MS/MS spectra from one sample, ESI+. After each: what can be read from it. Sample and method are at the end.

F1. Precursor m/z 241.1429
81.0701;13 C6H9+
107.0492;14 C7H7O+
111.0441;13 C6H7O2+
121.0647;34 C8H9O+
145.1009;13 C11H13+
159.1164;23 C12H15+
167.1425;12 C11H19O+
169.1006;15 C13H13+
177.1270;30 C12H17O+
187.1113;36 C13H15O+
195.1375;23 C12H19O2+
205.1218;100 C13H17O2+
223.1322;48 C13H19O3+
241.1426;90 precursor
Annotation?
Composition C13H21O4+; not identified further. Observed at 8.2 min.

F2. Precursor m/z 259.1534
107.0491;5 C7H7O+
111.0440;4 C6H7O2+
121.0647;16 C8H9O+
153.1268;5 C10H17O+
159.1168;9 C12H15+
167.1425;5 C11H19O+
169.1008;5 C13H13+
177.1272;16 C12H17O+
187.1111;19 C13H15O+
195.1376;11 C12H19O2+
198.1849;6
205.1218;56 C13H17O2+
223.1323;32 C13H19O3+
241.1427;100 C13H21O4+
What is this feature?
Likely formula C13H22O5 ([M+H]+, ion C13H23O5+). Observed at 8.2 min.
Possible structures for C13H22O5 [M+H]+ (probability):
O=C(O)CCCCCCCCC(=O)CCC(=O)O (in silico): 0.12
7-oxotridecanedioic acid, O=C(O)CCCCCC(=O)CCCCCC(=O)O: 0.04
something else: 0.84

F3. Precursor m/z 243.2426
86.0967;4 C5H12N+
100.1122;13 C6H14N+
131.1537;2 C7H19N2+
198.1848;16 C12H24NO+
243.2424;100 precursor
Identity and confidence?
Likely formula C14H30N2O ([M+H]+, ion C14H31N2O+). Observed at 8.2 min.

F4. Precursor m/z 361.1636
151.0747;12 C9H11O2+
161.0592;12 C10H9O2+
163.0749;14 C10H11O2+
167.0698;46 C9H11O3+
181.0854;100 C10H13O3+
189.0905;78 C12H13O2+
207.1008;18 C12H15O3+
257.1163;13 C16H17O3+
285.1111;32 C17H17O4+
315.1219;22 C18H19O5+
317.1376;46 C18H21O5+
331.1527;9 C19H23O5+
343.1531;41 C20H23O5+
361.1631;78 precursor
Annotation?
Composition C20H25O6+; not identified further. Observed at 8.3 min.

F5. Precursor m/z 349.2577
67.0545;10 C5H7+
81.0702;14 C6H9+
93.0700;11 C7H9+
95.0857;21 C7H11+
109.1010;16 C8H13+
121.1010;40 C9H13+
135.1162;32 C10H15+
139.1115;11 C9H15O+
149.1322;12 C11H17+
259.2050;21 C18H27O+
277.2155;100 C18H29O2+
295.2261;91 C18H31O3+
313.2361;57 C18H33O4+
331.2467;42 C18H35O5+
Identity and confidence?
Likely formula C18H36O6 ([M+H]+, ion C18H37O6+). Observed at 8.3 min.

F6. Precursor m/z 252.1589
86.0603;11 C4H8NO+
93.0699;1
98.0602;40 C5H8NO+
121.1011;6 C9H13+
126.0548;27 C6H8NO2+
131.0852;2 C10H11+
139.1113;2 C9H15O+
149.0958;14 C10H13O+
154.0858;3 C8H12NO2+
167.1063;1
206.1535;7 C13H20NO+
224.1637;11 C13H22NO2+
234.1479;9 C14H20NO2+
252.1587;100 precursor
What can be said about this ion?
Composition C14H22NO3+; not identified further. Observed at 8.3 min.

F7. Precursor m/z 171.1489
72.0448;17 C3H6NO+
83.0858;4 C6H11+
89.0711;43 C3H9N2O+
171.1487;100 precursor
Annotation?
Likely formula C9H18N2O ([M+H]+, ion C9H19N2O+). Observed at 8.3 min.
Possible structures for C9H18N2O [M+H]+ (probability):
3-Cyclohexyl-1,1-dimethylurea, CN(C)C(=O)NC1CCCCC1: 0.28
something else: 0.72

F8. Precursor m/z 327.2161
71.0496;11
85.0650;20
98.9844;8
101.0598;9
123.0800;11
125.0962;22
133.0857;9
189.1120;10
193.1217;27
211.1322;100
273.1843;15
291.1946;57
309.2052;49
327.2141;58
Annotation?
No confident match or formula. Observed at 8.3 min.

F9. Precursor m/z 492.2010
121.0647;19 C8H9O+
137.0594;33 C8H9O2+
138.0908;8 C8H12NO+
164.0703;3 C9H10NO2+
175.0747;8 C11H11O2+
201.0540;25 C12H9O3+
231.0650;2 C13H11O4+
296.1027;5
311.1269;7 C19H19O4+
337.1066;8 C20H17O5+
338.1378;24 C20H20NO4+
355.1166;11 C20H19O6+
474.1897;18 C28H28NO6+
492.2002;100 precursor
Best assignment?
Composition C28H30NO7+; not identified further. Observed at 8.4 min.

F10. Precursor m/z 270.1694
62.9707;5
70.9922;4
77.0664;5
98.0601;9 C5H8NO+
126.0551;8 C6H8NO2+
155.0069;5
162.2027;5
252.1587;100 C14H22NO3+
What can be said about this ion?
Likely formula C14H23NO4 ([M+H]+, ion C14H24NO4+). Observed at 8.4 min.
Possible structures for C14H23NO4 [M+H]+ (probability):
O=C(O)CCCCCCCC(=O)CN1CCCC1=O (in silico): 0.14
something else: 0.86

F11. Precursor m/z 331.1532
137.0592;31 C8H9O2+
149.0593;10 C9H9O2+
151.0750;100 C9H11O2+
163.0749;18 C10H11O2+
189.0904;37 C12H13O2+
207.1014;8 C12H15O3+
227.1058;19 C15H15O2+
253.1214;10 C17H17O2+
255.1010;29 C16H15O3+
281.1170;8 C18H17O3+
285.1109;24 C17H17O4+
287.1269;84 C17H19O4+
313.1425;42 C19H21O4+
331.1528;47 precursor
What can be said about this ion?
Composition C19H23O5+; not identified further. Observed at 8.4 min.
Possible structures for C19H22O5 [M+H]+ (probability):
Tetrahydrosappanone A Trimethyl Ether, COc1ccc2c(c1)OCC(Cc1ccc(OC)c(OC)c1)C2O: 0.08
COc1cc(C2Cc3cc(CCCO)cc(OC)c3O2)ccc1O (in silico): 0.07
Fragransol B, COc1cc(C2Oc3c(OC)cc(CCO)cc3C2C)ccc1O: 0.04
something else: 0.81

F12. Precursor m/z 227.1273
67.0546;11 C5H7+
83.0494;9 C5H7O+
109.1012;17
111.0440;72
111.0804;12 C7H11O+
135.1165;23
145.1007;10
153.1269;79 C10H17O+
163.1112;62 C11H15O+
173.0953;12 C12H13O+
181.1217;100 C11H17O2+
191.1061;58 C12H15O2+
209.1167;27 C12H17O3+
227.1270;68 precursor
Best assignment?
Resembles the [M+H-H2O]+ spectrum of Sebacic acid (O=C(O)CCCCCCCCC(=O)O, m/z 185.1172); the precursor differs by +C2H2O. That gives C12H19O4+. The link is tentative. Observed at 8.4 min.

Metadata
Organism or sample type: Solanum
Instrument: Q Exactive Plus
Study design: Herbarium leaf specimens from 15 Solanum species were profiled by untargeted LC-MS/MS. The design is a survey of species chemistry, with no treatment groups.
Preparation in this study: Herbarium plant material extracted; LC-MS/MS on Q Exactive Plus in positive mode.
Material: herbarium plant specimen
Method: positive mode, Q Exactive Plus
Data set: RFA Herbarium Solanum samples 2018
